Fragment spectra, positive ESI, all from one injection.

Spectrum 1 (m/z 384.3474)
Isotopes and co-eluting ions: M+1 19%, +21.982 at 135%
338.3392 [999] [C22H44NO+], 321.3127 [396] [C22H41O+], 303.3024 [355] [C22H39+], 97.1006 [282] [C7H13+], 95.0851 [197] [C7H11+], 135.1159 [170] [C10H15+], 83.0850 [162] [C6H11+], 111.1162 [156] [C8H15+], 109.1005 [144] [C8H13+], 121.1003 [136] [C9H13+], 81.0695 [122] [C6H9+], 114.0906 [119] [C6H12NO+], 163.1468 [102] [C12H19+], 123.1160 [102] [C9H15+]
Annotation: Ion C23H46NO3+, likely [M+H]+ of C23H45NO3; structure open. Estimated probability 0.98. RT = 550 s Collision energy 27.
Structure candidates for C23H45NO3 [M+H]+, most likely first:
23-amino-23-oxotricosanoic acid, NC(=O)CCCCCCCCCCCCCCCCCCCCCC(=O)O (0.14)
not listed (0.86)

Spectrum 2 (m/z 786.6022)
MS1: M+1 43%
184.0719 [999] [C5H15NO4P+], 597.4839 [152], 185.0755 [26], 86.0958 [25]
Annotation: PC 36:2, C44H84NO8P, [M+H]+; phosphatidylcholine by its class-specific fragments. RT = 550 s Collision energy 27.

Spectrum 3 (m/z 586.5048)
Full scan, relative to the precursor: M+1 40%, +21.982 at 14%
277.2142 [999] [C18H29O2+], 295.2246 [849] [C18H31O3+], 195.1365 [568] [C12H19O2+], 173.1160 [465] [C9H17O3+], 155.1056 [382] [C9H15O2+], 149.1315 [197] [C11H17+], 213.1470 [175] [C12H21O3+], 151.1107 [150] [C10H15O+], 109.1006 [145] [C8H13+], 259.2039 [130] [C18H27O+], 81.0695 [114] [C6H9+], 95.0850 [106] [C7H11+], 177.1261 [106] [C12H17O+], 161.1315 [99] [C12H17+]
Annotation: Ion C34H68NO6+, likely [M+NH4]+ of C34H64O6; structure open. Class: Fatty Acyls. Estimated probability 0.96. RT = 551 s Collision energy 27.

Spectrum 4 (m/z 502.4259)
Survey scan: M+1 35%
109.1006 [999] [C8H13+], 95.0851 [741] [C7H11+], 121.1005 [609] [C9H13+], 81.0695 [569] [C6H9+], 123.1161 [505] [C9H15+], 107.0850 [476] [C8H11+], 149.1316 [456] [C11H17+], 135.1161 [429] [C10H15+], 177.1627 [421] [C13H21+], 147.1160 [350] [C11H15+], 161.1315 [308] [C12H17+], 133.1004 [286] [C10H13+], 119.0849 [277] [C9H11+], 137.1317 [263] [C10H17+]
Annotation: The ion is C32H56NO3+. Estimated probability 1.00. RT = 551 s Collision energy 27.

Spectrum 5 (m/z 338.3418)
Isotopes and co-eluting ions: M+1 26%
338.3391 [999] [precursor], 97.1006 [526] [C7H13+], 95.0850 [374] [C7H11+], 83.0851 [366] [C6H11+], 303.3022 [350] [C22H39+], 135.1159 [304] [C10H15+], 149.1314 [272] [C11H17+], 111.1162 [272] [C8H15+], 321.3128 [267] [C22H41O+], 109.1005 [259] [C8H13+], 121.1003 [254] [C9H13+], 81.0694 [243] [C6H9+], 114.0906 [202] [C6H12NO+], 100.0750 [177] [C5H10NO+]
Annotation: The ion is C22H44NO+. Class: Fatty Acyls. Estimated probability 1.00. RT = 552 s Collision energy 27.

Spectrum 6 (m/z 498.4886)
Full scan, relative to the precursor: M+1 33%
498.4842 [999] [precursor], 256.2615 [131] [C16H34NO+], 242.2459 [112] [C15H32NO+], 269.2453 [100] [C17H33O2+], 283.2608 [95] [C18H35O2+], 228.2304 [63] [C14H30NO+], 297.2764 [54] [C19H37O2+], 226.9498 [26], 158.9630 [25], 270.2770 [18] [C17H36NO+], 214.2151 [16] [C13H28NO+], 311.2917 [15] [C20H39O2+], 90.9761 [11], 255.2299 [10] [C16H31O2+]
Annotation: Best ion formula, uncertain: C31H64NO3+. Estimated probability 0.62. RT = 552 s Collision energy 27.

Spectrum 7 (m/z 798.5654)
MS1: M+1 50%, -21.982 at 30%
184.0719 [999] [C5H15NO4P+], 798.5607 [41] [precursor], 86.0958 [31]
Annotation: [M+H]+ of PC 36:4;O, C44H80NO9P. Estimated probability 0.98. RT = 553 s Collision energy 27.

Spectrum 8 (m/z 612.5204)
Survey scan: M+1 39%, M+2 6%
277.2141 [999] [C18H29O2+], 295.2245 [898] [C18H31O3+], 195.1365 [623] [C12H19O2+], 173.1160 [519] [C9H17O3+], 149.1315 [232] [C11H17+], 213.1469 [206] [C12H21O3+], 155.1056 [190] [C9H15O2+], 151.1107 [177] [C10H15O+], 265.2506 [155] [C18H33O+], 259.2036 [148] [C18H27O+], 109.1005 [142] [C8H13+], 135.1160 [118] [C10H15+], 177.1261 [112] [C12H17O+], 95.0850 [105] [C7H11+]
Annotation: Ion C36H70NO6+, likely [M+NH4]+ of C36H66O6; structure open. Class: Fatty Acyls. Estimated probability 0.75. RT = 554 s Collision energy 27.

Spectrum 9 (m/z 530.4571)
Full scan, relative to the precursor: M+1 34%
95.0851 [999] [C7H11+], 109.1007 [928] [C8H13+], 81.0695 [787] [C6H9+], 495.4016 [620], 133.1007 [549] [C10H13+], 107.0850 [522] [C8H11+], 121.1006 [502] [C9H13+], 135.1159 [470] [C10H15+], 313.2727 [457] [C19H37O3+], 341.3030 [440] [C21H41O3+], 159.1161 [412] [C12H15+], 123.1162 [378] [C9H15+], 163.1478 [354] [C12H19+], 294.2331 [329]
Annotation: Best ion formula, uncertain: C34H60NO3+. Estimated probability 0.67. RT = 554 s Collision energy 27.

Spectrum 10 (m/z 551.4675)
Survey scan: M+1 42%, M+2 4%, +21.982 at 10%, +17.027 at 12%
277.2140 [999] [C18H29O2+], 295.2244 [684] [C18H31O3+], 151.1107 [536] [C10H15O+], 177.1260 [387] [C12H17O+], 95.0849 [309] [C7H11+], 81.0695 [287] [C6H9+], 109.1005 [270] [C8H13+], 163.1103 [235] [C11H15O+], 99.0798 [189] [C6H11O+], 161.1315 [178] [C12H17+], 259.2041 [175] [C18H27O+], 179.1419 [173] [C12H19O+], 189.1113 [163] [C9H17O4+], 83.0850 [150] [C6H11+]
Annotation: Best ion formula, uncertain: C34H63O5+. Estimated probability 0.71. RT = 555 s Collision energy 27.

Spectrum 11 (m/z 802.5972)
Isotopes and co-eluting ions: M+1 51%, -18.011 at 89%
184.0720 [999] [C5H15NO4P+], 86.0960 [27], 124.9989 [23]
Annotation: [M+H]+ of PC 36:2;O, C44H84NO9P. Estimated probability 0.93. RT = 555 s Collision energy 27.

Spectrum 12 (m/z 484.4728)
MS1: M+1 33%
484.4689 [999] [precursor], 200.1994 [151] [C12H26NO+], 228.2305 [123] [C14H30NO+], 311.2921 [121] [C20H39O2+], 283.2610 [109] [C18H35O2+], 256.2616 [100] [C16H34NO+], 255.2300 [75] [C16H31O2+], 218.2095 [6]
Annotation: Ion C30H62NO3+; neutral C30H61NO3, RDBE 1; structure open. RT = 556 s Collision energy 27.

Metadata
Organism or sample type: Helicoverpa armigera
Mass spectrometer: Thermo Fusion Tribrid Orbitrap
Treatment: artificial diet (control)
Material: whole larvae
Medium: artificial diet
Time: late response (48 h)
Method: positive mode
This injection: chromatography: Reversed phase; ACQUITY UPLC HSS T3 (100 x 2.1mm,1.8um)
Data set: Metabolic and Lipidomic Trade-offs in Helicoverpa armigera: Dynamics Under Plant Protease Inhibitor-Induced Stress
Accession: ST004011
